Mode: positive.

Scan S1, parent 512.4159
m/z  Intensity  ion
59.060  8
89.060  73  C4H9O2+
133.086  100  C6H13O3+
138.055  15
138.938  8
168.066  12  C8H10NO3+
177.112  41  C8H17O4+
256.263  15  C16H34NO+
283.263  14
327.200  63
Assignment: Likely formula C26H54O8 ([M+NH4]+, ion C26H58NO8+). Likely class: Organooxygen compounds.
Ranked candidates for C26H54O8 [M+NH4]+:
Dodecylheptaglycol, CCCCCCCCCCCCOCCOCCOCCOCCOCCOCCOCCO 0.30
CCCCCCCCCCC(C)OCCOCCOCCOCCOCCOCCOCCO (in silico) 0.05
other 0.65

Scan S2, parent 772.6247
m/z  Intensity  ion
184.073  100  C5H15NO4P+
631.563  18
Assignment: Likely formula C44H86NO7P ([M+H]+, ion C44H87NO7P+).

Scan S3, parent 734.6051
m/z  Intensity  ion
184.073  100  C5H15NO4P+
Assignment: [M+H]+ of PC O-33:0, C41H84NO7P (rule-based lipid annotation).

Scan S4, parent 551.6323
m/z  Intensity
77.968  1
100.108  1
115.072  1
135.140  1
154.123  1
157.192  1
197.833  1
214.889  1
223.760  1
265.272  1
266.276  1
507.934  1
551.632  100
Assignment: Unassigned.

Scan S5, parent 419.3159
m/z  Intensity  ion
57.070  40  C4H9+
71.086  100  C5H11+
85.101  71  C6H13+
127.148  5  C9H19+
149.023  97  C8H5O3+
207.100  9
209.876  4
288.083  4
Assignment: The ion is best explained as C26H43O4+.

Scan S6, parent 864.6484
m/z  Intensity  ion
184.073  100  C5H15NO4P+
Assignment: Lipid: PC 42:5 (C50H90NO8P, [M+H]+).

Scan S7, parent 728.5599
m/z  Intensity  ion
93.070  7  C7H9+
95.086  10  C7H11+
197.864  8
337.274  100  C21H37O3+
339.289  60  C21H39O3+
365.305  44  C23H41O3+
392.290  42
571.883  9
702.186  9
Assignment: The ion is C41H79NO7P+.

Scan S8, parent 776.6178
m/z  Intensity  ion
184.073  100  C5H15NO4P+
776.617  4  C43H87NO8P+ precursor
Assignment: Lipid PC 35:0 (C43H86NO8P, [M+H]+); chains and positions are not fixed.

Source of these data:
Organism: Homo sapiens
Instrument: Thermo Q Exactive Orbitrap
Strain: 22Rv1
Material: prostate cancer cells
Genotype: THEM6 knockout 2 (CRISPR)
Extract: butanol-methanol 1:1
Sample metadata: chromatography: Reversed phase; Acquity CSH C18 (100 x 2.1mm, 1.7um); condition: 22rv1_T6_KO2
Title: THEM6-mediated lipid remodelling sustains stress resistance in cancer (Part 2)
